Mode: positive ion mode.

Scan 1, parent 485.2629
146.9818 (22, C2H5NaO4P+), 339.2889 (14, C21H39O3+), 441.2371 (3, C21H39NaO6P+), 485.2638 (100, C23H43NaO7P+ precursor)
ID: Likely formula C23H43O7P ([M+Na]+, ion C23H43NaO7P+). Confidence 0.95. RT 472 s.
Ranked candidates for C23H43O7P [M+Na]+: CCCCCCCCC=CCCCCCCCC(=O)OCC(O)COP1(=O)OCCO1 (in silico): 17% | C=COP(=O)(O)OCC(O)COC(=O)CCCCCCCC=CCCCCCCCC (in silico): 3% | other: 80%

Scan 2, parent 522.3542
104.1067 (47, C5H14NO+), 184.0731 (100, C5H15NO4P+), 504.3441 (12, C26H51NO6P+), 522.3547 (24, C26H53NO7P+ precursor)
ID: [M+H]+ of LPC 18:1, C26H52NO7P (rule-based lipid annotation). RT 487 s.

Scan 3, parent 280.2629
95.0852 (13, C7H11+), 109.1010 (14, C8H13+), 123.1167 (11, C9H15+), 149.1324 (9, C11H17+), 161.1324 (8), 163.1480 (8, C12H19+), 165.1637 (9, C12H21+), 245.2262 (63, C18H29+), 263.2367 (86, C18H31O+), 280.2630 (100, C18H34NO+ precursor)
ID: Ion formula C18H34NO+; adduct and structure open. Confidence 1.00. RT 503 s.

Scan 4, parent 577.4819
121.1011 (9, C9H13+), 139.1118 (13, C9H15O+), 185.1173 (8, C10H17O3+), 279.2318 (11, C18H31O2+), 433.3679 (9, C28H49O3+), 513.4671 (6, C35H61O2+), 523.4509 (13, C36H59O2+), 541.4617 (48, C36H61O3+), 559.4718 (63, C36H63O4+), 577.4834 (100, C36H65O5+ precursor)
ID: Ion formula C36H65O5+; adduct and structure open. Confidence 0.99. RT 510 s.

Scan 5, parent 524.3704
104.1068 (48, C5H14NO+), 184.0732 (100, C5H15NO4P+), 506.3606 (13, C26H53NO6P+), 524.3707 (29, C26H55NO7P+ precursor)
ID: [M+H]+ of LPC 18:0, C26H54NO7P (rule-based lipid annotation). RT 544 s.

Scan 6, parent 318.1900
97.0644 (41, C6H9O+), 99.0437 (100, C5H7O2+), 101.0595 (11, C5H9O2+), 113.0594 (11, C6H9O2+), 115.0751 (34, C6H11O2+), 123.0805 (9, C8H11O+), 141.0908 (13, C8H13O2+), 157.0857 (54, C8H13O3+), 169.0858 (8, C9H13O3+), 318.1891 (15, C15H28NO6+ precursor)
ID: Ion formula C15H28NO6+; adduct and structure open. Confidence 0.99. RT 546 s.

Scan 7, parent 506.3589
125.0000 (4, C2H6O4P+), 163.0157 (8, C5H8O4P+), 181.0263 (3, C5H10O5P+), 184.0735 (2, C5H15NO4P+), 311.2950 (1), 447.2878 (21, C23H44O6P+), 448.2913 (4), 506.3608 (100, C26H53NO6P+ precursor)
ID: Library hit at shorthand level: LPC O-18:2 | C26H52NO6P | [M+H]+. RT 549 s.

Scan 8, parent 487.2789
146.9817 (22, C2H5NaO4P+), 341.3047 (17, C21H41O3+), 443.2529 (3, C21H41NaO6P+), 487.2787 (100, C23H45NaO7P+ precursor)
ID: Likely formula C23H45O7P ([M+Na]+, ion C23H45NaO7P+). Confidence 0.90. RT 550 s.
Ranked candidates for C23H45O7P [M+Na]+: CCCCCCCCCCCCCCCCCC(=O)OCC(O)COP1(=O)OCCO1 (in silico): 19% | other: 81%

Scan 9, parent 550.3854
104.1068 (46, C5H14NO+), 184.0732 (100, C5H15NO4P+), 532.3756 (12, C28H55NO6P+), 550.3865 (24, C28H57NO7P+ precursor)
ID: [M+H]+ of LPC 20:1, C28H56NO7P (rule-based lipid annotation). RT 561 s.

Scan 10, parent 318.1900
97.0644 (41, C6H9O+), 99.0436 (100, C5H7O2+), 101.0593 (14, C5H9O2+), 113.0591 (13, C6H9O2+), 115.0750 (38, C6H11O2+), 123.0802 (9, C8H11O+), 141.0907 (8, C8H13O2+), 157.0856 (65, C8H13O3+), 169.0855 (8, C9H13O3+), 318.1878 (20, C15H28NO6+ precursor)
ID: Ion formula C15H28NO6+; adduct and structure open. Confidence 0.99. RT 573 s.

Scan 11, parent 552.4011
104.1068 (45, C5H14NO+), 184.0732 (100, C5H15NO4P+), 534.3918 (13, C28H57NO6P+), 552.4023 (28, C28H59NO7P+ precursor)
ID: [M+H]+ of LPC 20:0, C28H58NO7P (rule-based lipid annotation). RT 666 s.

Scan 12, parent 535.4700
95.0853 (9, C7H11+), 97.1009 (6, C7H13+), 109.1010 (11, C8H13+), 121.1011 (7, C9H13+), 123.1167 (5, C9H15+), 135.1168 (6, C10H15+), 191.1794 (5, C14H23+), 209.1899 (12, C14H25O+), 253.2527 (7, C17H33O+), 535.4714 (100, C34H63O4+ precursor)
ID: Ion formula C34H63O4+; adduct and structure open. Confidence 0.95. RT 827 s.

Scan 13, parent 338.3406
95.0852 (10), 97.1008 (16, C7H13+), 111.1166 (12, C8H15+), 114.0912 (11, C6H12NO+), 128.1069 (10, C7H14NO+), 135.1167 (13, C10H15+), 149.1324 (12, C11H17+), 303.3043 (34, C22H39+), 321.3147 (35, C22H41O+), 338.3415 (100, C22H44NO+ precursor)
ID: [M+H]+ of FA 22:1 amide, C22H43NO; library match, given at the level the spectrum supports. The chain is known only by its carbons and double bonds. RT 837 s.

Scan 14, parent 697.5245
146.9819 (14, C2H5NaO4P+), 514.4590 (100), 638.4520 (47, C34H66NNaO6P+)
ID: [M+Na]+ of SM 32:1;O2, C37H75N2O6P. Confidence 0.97. RT 960 s.

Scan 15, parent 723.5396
146.9818 (13, C2H5NaO4P+), 540.4748 (100), 541.4774 (13), 664.4673 (41, C36H68NNaO6P+), 665.4706 (6)
ID: [M+Na]+ of SM 34:2;O2, C39H77N2O6P. Confidence 0.97. RT 980 s.

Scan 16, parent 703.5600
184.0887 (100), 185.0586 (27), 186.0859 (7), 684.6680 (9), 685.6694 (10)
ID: Not annotated. RT 992 s.

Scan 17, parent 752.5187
146.9817 (92, C2H5NaO4P+), 465.2375 (6, C23H39NaO6P+), 547.4720 (50, C35H63O4+), 569.4536 (100), 693.4464 (29, C37H67NaO8P+), 752.5194 (10, C40H76NNaO8P+ precursor)
ID: Likely formula C40H76NO8P ([M+Na]+, ion C40H76NNaO8P+). Confidence 0.99. RT 1013 s.

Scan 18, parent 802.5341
146.9817 (56, C2H5NaO4P+), 313.2736 (10, C19H37O3+), 487.2219 (6, C25H37NaO6P+), 597.4876 (16, C39H65O4+), 619.4695 (100), 620.4728 (24), 743.4617 (12, C41H69NaO8P+)
ID: Likely formula C44H78NO8P ([M+Na]+, ion C44H78NNaO8P+). Confidence 0.98. RT 1044 s.

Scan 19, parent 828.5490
146.9817 (40, C2H5NaO4P+), 337.2733 (6, C21H37O3+), 623.5027 (13), 645.4842 (100), 769.4775 (13, C43H71NaO8P+)
ID: Likely formula C46H80NO8P ([M+Na]+, ion C46H80NNaO8P+). Confidence 0.99. RT 1049 s.

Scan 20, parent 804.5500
146.9818 (62, C2H5NaO4P+), 465.2375 (5), 599.5036 (27, C39H67O4+), 600.5074 (7), 621.4848 (100), 622.4885 (23), 745.4775 (39, C41H71NaO8P+), 746.4824 (10), 804.5506 (19, C44H80NNaO8P+ precursor)
ID: Likely formula C44H80NO8P ([M+Na]+, ion C44H80NNaO8P+). Confidence 0.93. RT 1057 s.

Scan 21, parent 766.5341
146.9817 (92, C2H5NaO4P+), 184.0731 (7), 465.2375 (6, C23H39NaO6P+), 561.4872 (50, C36H65O4+), 583.4690 (100), 707.4618 (29, C38H69NaO8P+), 766.5342 (11, C41H78NNaO8P+ precursor)
ID: Likely formula C41H78NO8P ([M+Na]+, ion C41H78NNaO8P+). Confidence 0.99. RT 1079 s.

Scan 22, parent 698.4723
120.9660 (47), 145.9977 (5, C2H6NNaO3P+), 164.0083 (96, C2H8NNaO4P+), 385.1747 (9, C17H31NaO6P+), 535.4716 (100, C34H63O4+), 557.4532 (96, C34H62NaO4+), 655.4307 (24, C34H65NaO8P+), 698.4730 (6, C36H70NNaO8P+ precursor)
ID: Likely formula C36H70NO8P ([M+Na]+, ion C36H70NNaO8P+). Confidence 0.99. RT 1087 s.

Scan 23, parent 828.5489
146.9816 (35, C2H5NaO4P+), 623.5027 (19), 645.4841 (100), 769.4772 (15, C43H71NaO8P+)
ID: Likely formula C46H80NO8P ([M+Na]+, ion C46H80NNaO8P+). Confidence 0.98. RT 1107 s.

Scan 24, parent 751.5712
146.9818 (12, C2H5NaO4P+), 568.5062 (100), 692.4980 (32, C38H72NNaO6P+)
ID: [M+Na]+ of SM 36:2;O2, C41H81N2O6P. Confidence 1.00. RT 1121 s.

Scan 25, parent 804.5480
146.9817 (40, C2H5NaO4P+), 313.2734 (8, C19H37O3+), 489.2370 (5, C25H39NaO6P+), 599.5032 (16, C39H67O4+), 621.4846 (100), 745.4772 (17, C41H71NaO8P+), 804.5502 (4, C44H80NNaO8P+ precursor)
ID: Likely formula C44H80NO8P ([M+Na]+, ion C44H80NNaO8P+). Confidence 0.95. RT 1132 s.

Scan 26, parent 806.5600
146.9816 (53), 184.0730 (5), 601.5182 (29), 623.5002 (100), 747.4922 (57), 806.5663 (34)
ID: No annotation. RT 1152 s.

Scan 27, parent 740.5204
91.0538 (9, C7H7+), 95.0851 (14, C7H11+), 109.1009 (9, C8H13+), 119.0853 (12, C9H11+), 133.1009 (10, C10H13+), 203.1791 (18, C15H23+), 239.2367 (10, C16H31O+), 313.2734 (100, C19H37O3+), 330.2787 (10, C22H36NO+), 599.5028 (96, C39H67O4+)
ID: Fragments are those of a phosphatidylethanolamine. Mass fits PE 36:4, C41H74NO8P, as [M+H]+. Sum composition; the individual chains are not resolved. RT 1154 s.

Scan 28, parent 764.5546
95.0852 (5, C7H11+), 146.9817 (100, C2H5NaO4P+), 184.0733 (5), 279.2680 (29, C19H35O+), 559.5074 (15), 581.4900 (22), 705.4819 (71, C39H71NaO7P+), 764.5558 (7, C42H80NNaO7P+ precursor)
ID: Likely formula C42H80NO7P ([M+Na]+, ion C42H80NNaO7P+). Confidence 0.98. RT 1207 s.

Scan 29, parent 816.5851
97.1009 (9, C7H13+), 111.1166 (6, C8H15+), 146.9818 (57, C2H5NaO4P+), 611.5394 (30), 633.5216 (90), 634.5272 (6), 757.5142 (100, C43H75NaO7P+), 758.5182 (6), 816.5876 (8, C46H84NNaO7P+ precursor)
ID: Likely formula C46H84NO7P ([M+Na]+, ion C46H84NNaO7P+). Confidence 0.95. RT 1209 s.

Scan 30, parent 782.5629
146.9817 (100, C2H5NaO4P+), 184.0733 (14), 467.2532 (6, C23H41NaO6P+), 577.5189 (48, C37H69O4+), 578.5222 (9), 599.5006 (73), 600.5047 (13), 723.4929 (25, C39H73NaO8P+), 724.4977 (5), 782.5668 (10, C42H82NNaO8P+ precursor)
ID: [M+Na]+ of PC 34:1, C42H82NO8P. Confidence 0.97. RT 1226 s.

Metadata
Acquired on: LTQ Velos ETD
Study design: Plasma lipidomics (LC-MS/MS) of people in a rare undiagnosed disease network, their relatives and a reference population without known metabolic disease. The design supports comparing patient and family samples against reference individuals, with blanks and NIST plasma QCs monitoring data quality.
Sample: run type: pooled QC; method: LC-MS/MS lipidomics positive mode
Project: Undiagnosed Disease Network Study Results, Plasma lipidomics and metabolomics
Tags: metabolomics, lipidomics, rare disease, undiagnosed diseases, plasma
